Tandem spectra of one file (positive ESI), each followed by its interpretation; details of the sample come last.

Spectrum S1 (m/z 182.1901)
msms = {55.055: (2, "C4H7+"), 80.934: 1, 83.085: (10, "C6H11+"), 100.112: (14, "C6H14N+"), 102.948: 1, 113.963: 1, 137.963: 1, 155.974: 2, 166.077: 1, 176.980: 6, 177.957: 1, 182.190: (100, "precursor")}
Annotation: Ion formula C12H24N+; adduct and structure open. Likely class: Organonitrogen compounds. Observed at 2.9 min.

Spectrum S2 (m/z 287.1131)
msms = {95.915: 6, 123.903: 6, 175.086: (100, "C10H11N2O+"), 186.103: (13, "C11H12N3+"), 186.776: 6, 203.054: 5, 230.092: (68, "C12H12N3O2+"), 257.104: (8, "C13H13N4O2+"), 269.134: 11, 273.097: (25, "C13H13N4O3+")}
Annotation: Likely formula C14H14N4O3 ([M+H]+, ion C14H15N4O3+). Observed at 3.2 min.
Chance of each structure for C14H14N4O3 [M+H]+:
10-(methoxymethyl)-7,8-dimethylbenzo[g]pteridine-2,4-dione, COCn1c2nc(=O)[nH]c(=O)c-2nc2cc(C)c(C)cc21: 0.32
10-(2-hydroxyethyl)-7,8-dimethylbenzo[g]pteridine-2,4-dione, Cc1cc2nc3c(=O)[nH]c(=O)nc-3n(CCO)c2cc1C: 0.08
COCn1c(=O)nc(O)c2nc3cc(C)c(C)cc3nc21 (in silico): 0.04
Cc1cc2c(cc1C)[n+]([O-])c1c(=O)n(C)c(=O)nc-1n2C: 0.03
something else: 0.53

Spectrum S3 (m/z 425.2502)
msms = {125.964: 2, 238.159: 2, 269.136: (3, "C12H22NaO5+"), 299.145: 3, 325.162: (13, "C15H26NaO6+"), 425.250: (100, "precursor")}
Annotation: Ion formula C21H38NaO7+; adduct and structure open. Observed at 4.8 min.

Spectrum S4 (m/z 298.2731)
msms = {53.042: 4, 55.055: (5, "C4H7+"), 67.054: (9, "C5H7+"), 81.070: (7, "C6H9+"), 95.085: (12, "C7H11+"), 97.101: (7, "C7H13+"), 238.284: 5, 252.268: (100, "C17H34N+"), 298.274: (13, "precursor")}
Annotation: Likely formula C18H35NO2 ([M+H]+, ion C18H36NO2+). Observed at 5.9 min.
Chance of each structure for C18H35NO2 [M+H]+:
2-aminooctadec-9-enoic acid, CCCCCCCCC=CCCCCCCC(N)C(=O)O: 0.41
6-dodecylpiperidine-2-carboxylic acid, CCCCCCCCCCCCC1CCCC(C(=O)O)N1: 0.06
something else: 0.53

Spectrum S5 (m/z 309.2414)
msms = {67.055: (41, "C5H7+"), 69.070: (25, "C5H9+"), 71.086: (48, "C5H11+"), 79.054: (28, "C6H7+"), 81.070: (41, "C6H9+"), 93.070: (48, "C7H9+"), 95.085: (28, "C7H11+"), 97.101: (26, "C7H13+"), 99.080: (37, "C6H11O+"), 105.070: (21, "C8H9+"), 107.085: (43, "C8H11+"), 109.101: (32, "C8H13+"), 121.101: (25, "C9H13+"), 125.096: (31, "C8H13O+"), 133.101: (22, "C10H13+"), 135.117: (29, "C10H15+"), 151.112: (37, "C10H15O+"), 277.216: (100, "C18H29O2+")}
Annotation: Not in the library, but it fragments like FA 18:3;O offset by +14.0157 = +CH2. Formula C19H32O3, [M+H]+. Reads as one more CH2 (methylated form or homolog). The formula is firmer than the structure. Observed at 6.5 min.

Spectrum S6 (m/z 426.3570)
msms = {60.081: (14, "C3H10N+"), 85.028: (100, "C4H5O2+"), 426.358: (45, "precursor")}
Annotation: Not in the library, but it fragments like CAR 16:0 offset by +26.0157 = +C2H2. Ion C25H48NO4+, neutral C25H47NO4. Reads as C2H2 more (two carbons and a double bond). Observed at 6.9 min.

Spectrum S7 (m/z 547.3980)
msms = {57.070: (25, "C4H9+"), 71.086: (34, "C5H11+"), 73.017: 5, 87.913: 5, 113.132: (7, "C8H17+"), 127.159: 5, 193.013: (100, "C9H5O5+"), 305.138: (90, "C17H21O5+"), 331.130: 6}
Annotation: Ion formula C33H55O6+; adduct and structure open. Observed at 10.1 min.

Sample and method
Sample origin: Mus musculus
Mass spectrometer: Q Exactive
Preparation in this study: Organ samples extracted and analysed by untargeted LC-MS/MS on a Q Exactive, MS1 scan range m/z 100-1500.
Sex: female
Material: heart
Study: ABX 3D Mouse Plates 22-28
Tags: 3DMouse
